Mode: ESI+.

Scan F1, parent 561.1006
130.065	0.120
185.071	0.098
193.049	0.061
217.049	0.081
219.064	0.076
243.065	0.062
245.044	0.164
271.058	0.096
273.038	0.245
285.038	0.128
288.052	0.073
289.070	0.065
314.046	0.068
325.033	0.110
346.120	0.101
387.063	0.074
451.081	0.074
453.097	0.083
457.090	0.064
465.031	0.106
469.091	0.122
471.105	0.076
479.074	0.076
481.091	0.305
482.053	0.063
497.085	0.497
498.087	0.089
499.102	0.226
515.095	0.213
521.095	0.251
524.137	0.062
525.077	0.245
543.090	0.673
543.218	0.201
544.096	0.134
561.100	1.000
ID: C29H21O12+; most likely C29H20O12 as [M+H]+. No structure assigned. Confidence 0.92. Elutes at 5.5 min.
Ranked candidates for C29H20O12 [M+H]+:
- Alternarlactone B, COc1cc(O)c2c(c1)C1=CC(=O)C3(O)Oc4c(O)cc5oc(=O)c6c(O)cc(OC)cc6c5c4C3C1(C)OC2=O (0.13)
- Verrulactone E, COc1cc(O)c2c(c1)C1=CC(=O)C3(O)c4c(OC)cc(O)c5c(=O)oc6cc(O)c(O)c(c6c45)C3C1(C)OC2=O (0.10)
- none of these (0.77)
Assigned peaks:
- 193.049 C10H9O4+
- 217.049 C12H9O4+
- 219.064 C12H11O4+
- 243.065 C14H11O4+
- 245.044 C13H9O5+
- 273.038 C14H9O6+
- 289.070 C15H13O6+
- 325.033 C17H9O7+
- 451.081 C27H15O7+
- 453.097 C27H17O7+
- 457.090 C26H17O8+
- 469.091 C27H17O8+ (loss of C2H4O4)
- 471.105 C27H19O8+ (loss of C2H2O4)
- 479.074 C28H15O8+ (loss of CH6O4)
- 481.091 C28H17O8+ (loss of CH4O4)
- 497.085 C28H17O9+ (loss of CH2O2 + H2O)
- 499.102 C28H19O9+ (loss of CH2O3)
- 515.095 C28H19O10+ (loss of CH2O2)
- 543.090 C29H19O11+ (loss of H2O)
- 561.100 C29H21O12+ precursor

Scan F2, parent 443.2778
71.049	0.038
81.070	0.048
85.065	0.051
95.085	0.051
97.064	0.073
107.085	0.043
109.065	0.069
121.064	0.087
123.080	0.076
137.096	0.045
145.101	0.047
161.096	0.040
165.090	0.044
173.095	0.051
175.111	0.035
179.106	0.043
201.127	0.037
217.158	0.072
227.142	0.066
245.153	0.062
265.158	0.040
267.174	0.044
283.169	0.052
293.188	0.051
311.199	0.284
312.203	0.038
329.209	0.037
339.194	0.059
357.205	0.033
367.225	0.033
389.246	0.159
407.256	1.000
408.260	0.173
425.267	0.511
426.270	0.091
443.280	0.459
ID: The ion is C27H39O5+. Confidence 1.00. Elutes at 5.3 min.
Assigned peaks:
- 81.070 C6H9+
- 85.065 C5H9O+
- 95.085 C7H11+
- 97.064 C6H9O+
- 107.085 C8H11+
- 109.065 C7H9O+
- 121.064 C8H9O+
- 123.080 C8H11O+
- 137.096 C9H13O+
- 145.101 C11H13+
- 161.096 C11H13O+
- 165.090 C10H13O2+
- 173.095 C12H13O+
- 179.106 C11H15O2+
- 217.158 C15H21O+
- 227.142 C16H19O+
- 245.153 C16H21O2+
- 267.174 C19H23O+
- 283.169 C19H23O2+
- 293.188 C21H25O+
- 311.199 C21H27O2+
- 339.194 C22H27O3+
- 389.246 C27H33O2+ (loss of 3 H2O)
- 407.256 C27H35O3+ (loss of 2 H2O)
- 425.267 C27H37O4+ (loss of H2O)
- 443.280 C27H39O5+ precursor

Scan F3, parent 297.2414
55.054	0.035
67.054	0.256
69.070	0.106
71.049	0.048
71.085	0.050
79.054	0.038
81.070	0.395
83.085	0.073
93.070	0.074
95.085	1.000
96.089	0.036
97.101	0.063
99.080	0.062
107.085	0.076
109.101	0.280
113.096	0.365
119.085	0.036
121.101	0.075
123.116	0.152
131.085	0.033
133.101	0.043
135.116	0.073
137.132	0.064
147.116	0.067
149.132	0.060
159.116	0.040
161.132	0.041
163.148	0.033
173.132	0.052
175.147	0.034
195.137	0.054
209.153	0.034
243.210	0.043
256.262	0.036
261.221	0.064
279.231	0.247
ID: The ion is C18H33O3+. Confidence 1.00. Elutes at 5.3 min.
Assigned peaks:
- 67.054 C5H7+
- 69.070 C5H9+
- 71.049 C4H7O+
- 71.085 C5H11+
- 81.070 C6H9+
- 83.085 C6H11+
- 93.070 C7H9+
- 95.085 C7H11+
- 97.101 C7H13+
- 99.080 C6H11O+
- 107.085 C8H11+
- 109.101 C8H13+
- 113.096 C7H13O+
- 121.101 C9H13+
- 123.116 C9H15+
- 133.101 C10H13+
- 135.116 C10H15+
- 137.132 C10H17+
- 147.116 C11H15+
- 149.132 C11H17+
- 161.132 C12H17+
- 195.137 C12H19O2+
- 243.210 C18H27+ (loss of 3 H2O)
- 261.221 C18H29O+ (loss of 2 H2O)
- 279.231 C18H31O2+ (loss of H2O)

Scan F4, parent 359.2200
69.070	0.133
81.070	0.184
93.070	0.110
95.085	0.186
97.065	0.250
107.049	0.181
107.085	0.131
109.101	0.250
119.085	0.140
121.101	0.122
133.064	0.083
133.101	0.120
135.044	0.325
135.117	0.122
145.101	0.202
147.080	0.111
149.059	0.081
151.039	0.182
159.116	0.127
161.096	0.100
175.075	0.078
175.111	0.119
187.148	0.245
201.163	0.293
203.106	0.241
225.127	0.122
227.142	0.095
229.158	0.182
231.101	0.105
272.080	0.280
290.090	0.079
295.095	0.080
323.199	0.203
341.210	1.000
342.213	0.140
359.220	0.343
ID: The ion is C22H31O4+. Confidence 1.00. Elutes at 5.3 min.
Assigned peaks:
- 69.070 C5H9+
- 81.070 C6H9+
- 93.070 C7H9+
- 95.085 C7H11+
- 97.065 C6H9O+
- 107.049 C7H7O+
- 107.085 C8H11+
- 109.101 C8H13+
- 119.085 C9H11+
- 121.101 C9H13+
- 133.064 C9H9O+
- 133.101 C10H13+
- 135.044 C8H7O2+
- 135.117 C10H15+
- 145.101 C11H13+
- 147.080 C10H11O+
- 149.059 C9H9O2+
- 151.039 C8H7O3+
- 159.116 C12H15+
- 161.096 C11H13O+
- 175.075 C11H11O2+
- 175.111 C12H15O+
- 187.148 C14H19+
- 201.163 C15H21+
- 203.106 C13H15O2+
- 225.127 C16H17O+
- 227.142 C16H19O+
- 229.158 C16H21O+
- 231.101 C14H15O3+
- 323.199 C22H27O2+ (loss of 2 H2O)
- 341.210 C22H29O3+ (loss of H2O)
- 359.220 C22H31O4+ precursor

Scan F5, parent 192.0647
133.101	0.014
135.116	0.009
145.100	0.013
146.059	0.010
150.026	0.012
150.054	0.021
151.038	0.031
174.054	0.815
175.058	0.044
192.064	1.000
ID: The ion is C10H10NO3+. Confidence 1.00. Elutes at 5.2 min.
Assigned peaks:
- 174.054 C10H8NO2+ (loss of H2O)
- 192.064 C10H10NO3+ precursor

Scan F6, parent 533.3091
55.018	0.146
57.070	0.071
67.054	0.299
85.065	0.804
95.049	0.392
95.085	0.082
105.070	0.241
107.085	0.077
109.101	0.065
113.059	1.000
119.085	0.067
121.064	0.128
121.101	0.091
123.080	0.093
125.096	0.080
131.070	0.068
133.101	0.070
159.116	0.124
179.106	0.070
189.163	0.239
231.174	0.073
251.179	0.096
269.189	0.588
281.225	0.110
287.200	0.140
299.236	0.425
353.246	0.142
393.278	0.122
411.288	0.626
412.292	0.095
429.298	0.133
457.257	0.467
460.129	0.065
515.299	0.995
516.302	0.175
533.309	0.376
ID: The ion is C30H45O8+. Confidence 0.99. Elutes at 5.5 min.
Assigned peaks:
- 55.018 C3H3O+
- 57.070 C4H9+
- 67.054 C5H7+
- 85.065 C5H9O+
- 95.049 C6H7O+
- 95.085 C7H11+
- 105.070 C8H9+
- 107.085 C8H11+
- 109.101 C8H13+
- 113.059 C6H9O2+
- 119.085 C9H11+
- 121.064 C8H9O+
- 121.101 C9H13+
- 123.080 C8H11O+
- 125.096 C8H13O+
- 131.070 C6H11O3+
- 133.101 C10H13+
- 159.116 C12H15+
- 179.106 C11H15O2+
- 189.163 C14H21+
- 231.174 C16H23O+
- 251.179 C19H23+
- 269.189 C19H25O+
- 281.225 C21H29+
- 287.200 C19H27O2+
- 299.236 C21H31O+
- 353.246 C24H33O2+
- 393.278 C27H37O2+
- 411.288 C27H39O3+
- 429.298 C27H41O4+
- 457.257 C27H37O6+ (loss of C3H8O2)
- 515.299 C30H43O7+ (loss of H2O)
- 533.309 C30H45O8+ precursor

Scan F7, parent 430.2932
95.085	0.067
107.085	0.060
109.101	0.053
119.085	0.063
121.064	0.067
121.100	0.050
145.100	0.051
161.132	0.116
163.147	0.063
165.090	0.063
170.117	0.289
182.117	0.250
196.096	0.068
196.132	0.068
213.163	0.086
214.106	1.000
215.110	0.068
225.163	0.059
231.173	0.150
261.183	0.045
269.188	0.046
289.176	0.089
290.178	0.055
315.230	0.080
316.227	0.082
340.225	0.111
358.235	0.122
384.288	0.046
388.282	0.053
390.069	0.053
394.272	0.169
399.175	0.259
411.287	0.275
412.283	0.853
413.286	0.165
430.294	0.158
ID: C26H39NO4, [M+H]+: C1(C)CC(C)CC2C=CC(C3(C)OC3C)C(C(=O)c3c(O)c(C(C)CC)n(C)c3O)C12 or an isomer (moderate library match). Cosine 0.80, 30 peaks. Elutes at 5.1 min.
Assigned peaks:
- 95.085 C7H11+
- 107.085 C8H11+
- 109.101 C8H13+
- 119.085 C9H11+
- 121.100 C9H13+
- 145.100 C11H13+
- 161.132 C12H17+
- 163.147 C12H19+
- 170.117 C9H16NO2+
- 182.117 C10H16NO2+
- 196.096 C10H14NO3+
- 196.132 C11H18NO2+
- 213.163 C16H21+
- 214.106 C10H16NO4+
- 225.163 C17H21+
- 231.173 C16H23O+
- 261.183 C17H25O2+
- 316.227 C20H30NO2+
- 384.288 C25H38NO2+ (loss of CH2O2)
- 394.272 C26H36NO2+ (loss of 2 H2O)
- 412.283 C26H38NO3+ (loss of H2O)
- 430.294 C26H40NO4+ precursor

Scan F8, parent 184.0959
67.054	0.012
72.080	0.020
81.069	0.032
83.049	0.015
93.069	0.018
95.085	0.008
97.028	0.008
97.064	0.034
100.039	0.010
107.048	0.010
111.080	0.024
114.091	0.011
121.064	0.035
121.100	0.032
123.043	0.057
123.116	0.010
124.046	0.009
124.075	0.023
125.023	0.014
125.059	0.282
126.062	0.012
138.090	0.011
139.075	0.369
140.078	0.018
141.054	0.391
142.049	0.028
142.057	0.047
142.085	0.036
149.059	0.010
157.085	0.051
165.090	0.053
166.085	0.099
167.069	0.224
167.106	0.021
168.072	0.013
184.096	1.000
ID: The ion is C9H14NO3+. Confidence 0.99. Elutes at 5.0 min.
Assigned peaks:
- 72.080 C4H10N+
- 81.069 C6H9+
- 93.069 C7H9+ (loss of C2H5NO3)
- 97.064 C6H9O+ (loss of C3H5NO2)
- 111.080 C7H11O+ (loss of C2H3NO2)
- 121.064 C8H9O+ (loss of CH5NO2)
- 123.043 C7H7O2+ (loss of C2H7NO)
- 124.075 C7H10NO+ (loss of C2H4O2)
- 125.059 C7H9O2+ (loss of C2H5NO)
- 139.075 C8H11O2+ (loss of CH3NO)
- 141.054 C7H9O3+ (loss of C2H5N)
- 142.049 C6H8NO3+ (loss of C3H6)
- 142.085 C7H12NO2+ (loss of C2H2O)
- 157.085 C8H13O3+ (loss of HCN)
- 167.069 C9H11O3+ (loss of NH3)
- 184.096 C9H14NO3+ precursor

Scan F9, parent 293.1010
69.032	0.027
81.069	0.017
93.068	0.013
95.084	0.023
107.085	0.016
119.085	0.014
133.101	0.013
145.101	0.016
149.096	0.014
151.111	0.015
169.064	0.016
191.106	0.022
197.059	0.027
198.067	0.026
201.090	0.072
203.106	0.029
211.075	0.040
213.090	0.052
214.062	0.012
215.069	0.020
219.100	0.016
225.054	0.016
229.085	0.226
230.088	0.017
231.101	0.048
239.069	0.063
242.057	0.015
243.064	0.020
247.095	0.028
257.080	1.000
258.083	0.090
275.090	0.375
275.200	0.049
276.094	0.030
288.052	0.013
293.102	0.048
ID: Level 2: Altenuene | C15H16O6 | [M+H]+ | COc1cc(O)c2c(c1)C1=CC(O)C(O)CC1(C)OC2=O. Compound class: Organoheterocyclic compounds > Benzopyrans. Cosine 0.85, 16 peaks. Elutes at 5.2 min.
Assigned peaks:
- 69.032 C4H5O+
- 169.064 C12H9O+
- 191.106 C12H15O2+
- 197.059 C13H9O2+ (loss of C2H8O4)
- 201.090 C13H13O2+ (loss of C2H4O4)
- 203.106 C13H15O2+ (loss of C2H2O4)
- 211.075 C14H11O2+ (loss of CH6O4)
- 213.090 C14H13O2+ (loss of CH4O4)
- 215.069 C13H11O3+ (loss of C2H6O3)
- 225.054 C14H9O3+ (loss of CH8O3)
- 229.085 C14H13O3+ (loss of CH2O2 + H2O)
- 231.101 C14H15O3+ (loss of CH2O3)
- 239.069 C15H11O3+ (loss of 3 H2O)
- 257.080 C15H13O4+ (loss of 2 H2O)
- 275.090 C15H15O5+ (loss of H2O)
- 293.102 C15H17O6+ precursor

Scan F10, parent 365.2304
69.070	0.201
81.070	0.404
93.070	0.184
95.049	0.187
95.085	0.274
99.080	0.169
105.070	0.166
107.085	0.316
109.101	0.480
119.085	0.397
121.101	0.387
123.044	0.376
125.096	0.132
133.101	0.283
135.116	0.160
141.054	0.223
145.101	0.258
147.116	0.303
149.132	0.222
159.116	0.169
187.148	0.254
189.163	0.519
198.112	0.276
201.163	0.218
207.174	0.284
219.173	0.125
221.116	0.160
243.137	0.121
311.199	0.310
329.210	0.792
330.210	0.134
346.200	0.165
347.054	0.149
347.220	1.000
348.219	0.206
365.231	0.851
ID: The ion is C21H33O5+. Class: Prenol lipids. Confidence 1.00. Elutes at 5.3 min.
Assigned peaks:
- 69.070 C5H9+
- 81.070 C6H9+
- 93.070 C7H9+
- 95.049 C6H7O+
- 95.085 C7H11+
- 99.080 C6H11O+
- 105.070 C8H9+
- 107.085 C8H11+
- 109.101 C8H13+
- 119.085 C9H11+
- 121.101 C9H13+
- 123.044 C7H7O2+
- 125.096 C8H13O+
- 133.101 C10H13+
- 135.116 C10H15+
- 141.054 C7H9O3+
- 145.101 C11H13+
- 147.116 C11H15+
- 149.132 C11H17+
- 159.116 C12H15+
- 187.148 C14H19+
- 189.163 C14H21+
- 201.163 C15H21+
- 207.174 C14H23O+
- 219.173 C15H23O+
- 221.116 C13H17O3+
- 311.199 C21H27O2+ (loss of 3 H2O)
- 329.210 C21H29O3+ (loss of 2 H2O)
- 347.220 C21H31O4+ (loss of H2O)
- 365.231 C21H33O5+ precursor

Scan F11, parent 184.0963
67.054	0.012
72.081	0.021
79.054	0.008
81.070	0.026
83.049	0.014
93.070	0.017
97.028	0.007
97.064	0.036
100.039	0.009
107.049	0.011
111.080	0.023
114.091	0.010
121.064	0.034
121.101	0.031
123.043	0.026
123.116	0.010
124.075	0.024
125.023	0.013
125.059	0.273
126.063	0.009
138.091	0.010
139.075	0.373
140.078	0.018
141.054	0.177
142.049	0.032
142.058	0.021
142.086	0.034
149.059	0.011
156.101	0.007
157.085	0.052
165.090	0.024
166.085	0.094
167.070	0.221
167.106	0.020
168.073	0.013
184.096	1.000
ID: C9H14NO3+; most likely C9H13NO3 as [M+H]+. No structure assigned. Confidence 0.91. Elutes at 5.2 min.
Ranked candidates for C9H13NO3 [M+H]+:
- 3-Aipta, CC(=O)C1=C(O)C(C(C)C)NC1=O (0.15)
- none of these (0.85)
Assigned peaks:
- 72.081 C4H10N+
- 81.070 C6H9+
- 93.070 C7H9+ (loss of C2H5NO3)
- 97.064 C6H9O+ (loss of C3H5NO2)
- 111.080 C7H11O+ (loss of C2H3NO2)
- 121.064 C8H9O+ (loss of CH5NO2)
- 123.043 C7H7O2+ (loss of C2H7NO)
- 124.075 C7H10NO+ (loss of C2H4O2)
- 125.059 C7H9O2+ (loss of C2H5NO)
- 139.075 C8H11O2+ (loss of CH3NO)
- 141.054 C7H9O3+ (loss of C2H5N)
- 142.049 C6H8NO3+ (loss of C3H6)
- 142.086 C7H12NO2+ (loss of C2H2O)
- 157.085 C8H13O3+ (loss of HCN)
- 166.085 C9H12NO2+ (loss of H2O)
- 167.070 C9H11O3+ (loss of NH3)
- 184.096 C9H14NO3+ precursor

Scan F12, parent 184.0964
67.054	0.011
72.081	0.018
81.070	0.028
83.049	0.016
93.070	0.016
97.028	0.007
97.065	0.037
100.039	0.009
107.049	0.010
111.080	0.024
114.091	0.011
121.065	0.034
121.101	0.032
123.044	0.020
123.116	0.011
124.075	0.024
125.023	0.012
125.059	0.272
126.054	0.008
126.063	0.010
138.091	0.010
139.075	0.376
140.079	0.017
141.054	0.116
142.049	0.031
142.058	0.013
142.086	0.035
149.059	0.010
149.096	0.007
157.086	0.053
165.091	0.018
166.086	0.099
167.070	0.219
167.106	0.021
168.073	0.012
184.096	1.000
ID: C9H14NO3+; most likely C9H13NO3 as [M+H]+. No structure assigned. Confidence 0.92. Elutes at 5.4 min.
Ranked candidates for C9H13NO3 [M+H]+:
- 3-Aipta, CC(=O)C1=C(O)C(C(C)C)NC1=O (0.15)
- none of these (0.85)
Assigned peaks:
- 72.081 C4H10N+
- 81.070 C6H9+
- 83.049 C5H7O+
- 93.070 C7H9+ (loss of C2H5NO3)
- 97.065 C6H9O+ (loss of C3H5NO2)
- 111.080 C7H11O+ (loss of C2H3NO2)
- 121.065 C8H9O+ (loss of CH5NO2)
- 123.044 C7H7O2+ (loss of C2H7NO)
- 124.075 C7H10NO+ (loss of C2H4O2)
- 125.059 C7H9O2+ (loss of C2H5NO)
- 139.075 C8H11O2+ (loss of CH3NO)
- 141.054 C7H9O3+ (loss of C2H5N)
- 142.049 C6H8NO3+ (loss of C3H6)
- 142.086 C7H12NO2+ (loss of C2H2O)
- 157.086 C8H13O3+ (loss of HCN)
- 166.086 C9H12NO2+ (loss of H2O)
- 167.070 C9H11O3+ (loss of NH3)
- 184.096 C9H14NO3+ precursor

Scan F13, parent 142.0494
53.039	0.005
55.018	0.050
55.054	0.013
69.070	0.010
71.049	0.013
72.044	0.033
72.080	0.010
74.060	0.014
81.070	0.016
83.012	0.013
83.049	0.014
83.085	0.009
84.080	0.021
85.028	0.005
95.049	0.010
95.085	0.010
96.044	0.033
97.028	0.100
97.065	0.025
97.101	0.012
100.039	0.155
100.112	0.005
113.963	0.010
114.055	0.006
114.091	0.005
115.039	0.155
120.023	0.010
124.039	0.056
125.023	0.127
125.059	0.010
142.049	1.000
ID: The ion is C6H8NO3+. Confidence 0.99. Elutes at 5.3 min.
Assigned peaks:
- 55.018 C3H3O+ (loss of C3H5NO2)
- 55.054 C4H7+ (loss of C2HNO3)
- 71.049 C4H7O+ (loss of C2HNO2)
- 72.044 C3H6NO+ (loss of C3H2O2)
- 83.012 C4H3O2+ (loss of C2H5NO)
- 83.049 C5H7O+ (loss of CHNO2)
- 96.044 C5H6NO+ (loss of CH2O2)
- 97.028 C5H5O2+ (loss of CH3NO)
- 100.039 C4H6NO2+ (loss of C2H2O)
- 115.039 C5H7O3+ (loss of HCN)
- 124.039 C6H6NO2+ (loss of H2O)
- 125.023 C6H5O3+ (loss of NH3)
- 142.049 C6H8NO3+ precursor

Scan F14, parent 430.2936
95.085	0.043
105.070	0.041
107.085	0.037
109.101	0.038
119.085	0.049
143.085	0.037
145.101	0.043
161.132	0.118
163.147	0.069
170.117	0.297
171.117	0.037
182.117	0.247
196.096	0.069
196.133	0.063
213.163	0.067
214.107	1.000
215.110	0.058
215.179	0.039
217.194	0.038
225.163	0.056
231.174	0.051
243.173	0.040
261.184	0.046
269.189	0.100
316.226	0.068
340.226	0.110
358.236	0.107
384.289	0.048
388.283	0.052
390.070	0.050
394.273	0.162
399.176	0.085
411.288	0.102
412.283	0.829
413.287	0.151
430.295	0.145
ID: C26H39NO4, [M+H]+, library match (level 2). SMILES CCC(C)c1c(O)c(C(=O)C2C3C(C)CC(C)CC3C=CC2C2(C)OC2C)c(O)n1C Isomers are not excluded. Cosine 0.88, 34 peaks. Elutes at 5.3 min.
Assigned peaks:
- 95.085 C7H11+
- 105.070 C8H9+
- 107.085 C8H11+
- 109.101 C8H13+
- 119.085 C9H11+
- 143.085 C11H11+
- 145.101 C11H13+
- 161.132 C12H17+
- 163.147 C12H19+
- 170.117 C9H16NO2+ from *c1c(O)c(C(C)CC)n(C)c1O
- 182.117 C10H16NO2+
- 196.096 C10H14NO3+ from *C(=O)c1c(O)c(C(C)CC)n(C)c1O
- 196.133 C11H18NO2+
- 213.163 C16H21+
- 214.107 C10H16NO4+
- 215.179 C16H23+
- 217.194 C16H25+
- 225.163 C17H21+
- 231.174 C16H23O+
- 243.173 C17H23O+
- 261.184 C17H25O2+ from *C(=O)C1C2C(C)CC(C)CC2C=CC1C1(C)OC1C
- 316.226 C20H30NO2+
- 340.226 C22H30NO2+ (loss of C4H10O2)
- 358.236 C22H32NO3+ from *C1C=CC2CC(C)CC(C)C2C1C(=O)c1c(O)c(C(C)CC)n(C)c1O
- 384.289 C25H38NO2+ (loss of CH2O2)
- 388.283 C24H38NO3+ (loss of C2H2O)
- 394.273 C26H36NO2+ (loss of 2 H2O)
- 412.283 C26H38NO3+ (loss of H2O)
- 430.295 C26H40NO4+ precursor

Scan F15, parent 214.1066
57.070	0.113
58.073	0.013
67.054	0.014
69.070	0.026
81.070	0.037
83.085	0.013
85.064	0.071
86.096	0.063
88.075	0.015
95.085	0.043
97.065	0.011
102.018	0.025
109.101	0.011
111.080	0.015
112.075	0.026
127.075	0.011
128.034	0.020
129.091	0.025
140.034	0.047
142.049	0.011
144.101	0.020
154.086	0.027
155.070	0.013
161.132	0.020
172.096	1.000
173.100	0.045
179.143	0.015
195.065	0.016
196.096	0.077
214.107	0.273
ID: The ion is C10H16NO4+. Confidence 1.00. Elutes at 5.2 min.
Assigned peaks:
- 57.070 C4H9+
- 85.064 C5H9O+
- 86.096 C5H12N+
- 95.085 C7H11+
- 140.034 C6H6NO3+ (loss of C4H10O)
- 172.096 C8H14NO3+ (loss of C2H2O)
- 196.096 C10H14NO3+ (loss of H2O)
- 214.107 C10H16NO4+ precursor

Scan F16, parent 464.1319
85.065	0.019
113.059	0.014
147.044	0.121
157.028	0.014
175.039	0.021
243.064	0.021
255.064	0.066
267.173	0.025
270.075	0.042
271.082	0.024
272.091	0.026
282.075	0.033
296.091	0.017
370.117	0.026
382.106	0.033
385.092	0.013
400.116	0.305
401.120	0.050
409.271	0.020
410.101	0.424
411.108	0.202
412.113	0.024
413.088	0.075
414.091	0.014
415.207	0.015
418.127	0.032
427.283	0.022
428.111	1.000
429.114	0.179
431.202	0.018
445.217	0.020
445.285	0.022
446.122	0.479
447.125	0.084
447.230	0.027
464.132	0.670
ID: C25H22NO8+; most likely C25H21NO8 as [M+H]+. No structure assigned. Confidence 0.99. Elutes at 5.3 min.
Assigned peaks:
- 147.044 C9H7O2+
- 255.064 C15H11O4+
- 270.075 C15H12NO4+
- 400.116 C24H18NO5+ (loss of CH2O2 + H2O)
- 410.101 C25H16NO5+ (loss of 3 H2O)
- 411.108 C22H19O8+ (loss of C3H3N)
- 428.111 C25H18NO6+ (loss of 2 H2O)
- 446.122 C25H20NO7+ (loss of H2O)
- 464.132 C25H22NO8+ precursor

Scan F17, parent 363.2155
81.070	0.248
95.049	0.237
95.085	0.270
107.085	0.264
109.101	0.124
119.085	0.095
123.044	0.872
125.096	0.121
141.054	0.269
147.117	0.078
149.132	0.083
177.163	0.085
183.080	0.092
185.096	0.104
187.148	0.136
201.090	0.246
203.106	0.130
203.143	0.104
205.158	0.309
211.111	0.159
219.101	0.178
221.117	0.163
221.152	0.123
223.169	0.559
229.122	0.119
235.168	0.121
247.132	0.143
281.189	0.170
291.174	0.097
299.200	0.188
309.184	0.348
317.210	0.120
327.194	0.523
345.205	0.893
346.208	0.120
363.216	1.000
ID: C21H31O5+; most likely C21H30O5 as [M+H]+. No structure assigned. Class: Prenol lipids. Confidence 0.97. Elutes at 5.4 min.
Ranked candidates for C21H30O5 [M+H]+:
- Tricycloalternarene K, CC(CCCC(C)C1=CCC2(C)OC3=C(CC12)C(=O)CCC3O)C(=O)O (0.08)
- CC(CCCC(C)C1=CCC2(C)OC3=C(CC12)C(=O)C(O)CC3)C(=O)O (0.04)
- CC(C=O)=CCCC(C)C1=CCC(C)(O)C1CC1=C(O)CCC(O)C1=O (0.03)
- none of these (0.85)
Assigned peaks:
- 81.070 C6H9+
- 95.049 C6H7O+
- 95.085 C7H11+
- 107.085 C8H11+
- 109.101 C8H13+
- 119.085 C9H11+
- 123.044 C7H7O2+
- 125.096 C8H13O+
- 141.054 C7H9O3+
- 147.117 C11H15+
- 149.132 C11H17+
- 177.163 C13H21+
- 183.080 C13H11O+
- 185.096 C13H13O+
- 187.148 C14H19+
- 201.090 C13H13O2+
- 203.106 C13H15O2+
- 203.143 C14H19O+
- 205.158 C14H21O+
- 219.101 C13H15O3+
- 221.117 C13H17O3+
- 221.152 C14H21O2+
- 223.169 C14H23O2+
- 229.122 C15H17O2+
- 235.168 C15H23O2+
- 247.132 C15H19O3+
- 281.189 C20H25O+ (loss of CH6O4)
- 291.174 C21H23O+ (loss of H8O4)
- 299.200 C20H27O2+ (loss of CH2O2 + H2O)
- 309.184 C21H25O2+ (loss of 3 H2O)
- 317.210 C20H29O3+ (loss of CH2O2)
- 327.194 C21H27O3+ (loss of 2 H2O)
- 345.205 C21H29O4+ (loss of H2O)
- 363.216 C21H31O5+ precursor

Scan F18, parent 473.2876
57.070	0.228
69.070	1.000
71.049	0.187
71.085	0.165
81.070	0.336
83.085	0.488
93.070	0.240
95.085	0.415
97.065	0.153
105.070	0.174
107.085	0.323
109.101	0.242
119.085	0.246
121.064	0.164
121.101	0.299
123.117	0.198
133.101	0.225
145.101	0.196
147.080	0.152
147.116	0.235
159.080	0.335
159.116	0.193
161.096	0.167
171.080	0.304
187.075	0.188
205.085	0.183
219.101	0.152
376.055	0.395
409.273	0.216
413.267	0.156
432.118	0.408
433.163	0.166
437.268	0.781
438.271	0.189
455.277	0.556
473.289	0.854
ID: The ion is C28H41O6+. Confidence 1.00. Elutes at 5.4 min.
Assigned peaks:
- 57.070 C4H9+
- 69.070 C5H9+
- 71.049 C4H7O+
- 71.085 C5H11+
- 81.070 C6H9+
- 83.085 C6H11+
- 93.070 C7H9+
- 95.085 C7H11+
- 97.065 C6H9O+
- 105.070 C8H9+
- 107.085 C8H11+
- 109.101 C8H13+
- 119.085 C9H11+
- 121.064 C8H9O+
- 121.101 C9H13+
- 123.117 C9H15+
- 133.101 C10H13+
- 145.101 C11H13+
- 147.080 C10H11O+
- 147.116 C11H15+
- 159.080 C11H11O+
- 159.116 C12H15+
- 161.096 C11H13O+
- 171.080 C12H11O+
- 187.075 C12H11O2+
- 205.085 C12H13O3+
- 219.101 C13H15O3+
- 409.273 C27H37O3+ (loss of CH2O2 + H2O)
- 413.267 C26H37O4+ (loss of C2H4O2)
- 437.268 C28H37O4+ (loss of 2 H2O)
- 455.277 C28H39O5+ (loss of H2O)
- 473.289 C28H41O6+ precursor

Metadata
Species: Alternaria
MS platform: Q Exactive
Study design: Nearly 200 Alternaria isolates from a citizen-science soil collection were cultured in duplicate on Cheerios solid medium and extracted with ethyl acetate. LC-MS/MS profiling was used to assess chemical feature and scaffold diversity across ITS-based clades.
Material: fungal culture extract
Time: 3 weeks
Extract: ethyl acetate
Method: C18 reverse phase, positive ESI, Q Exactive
Study: Chemical and Genetic Fungal Diversity
Keywords: LCMS, ALTERNARIA
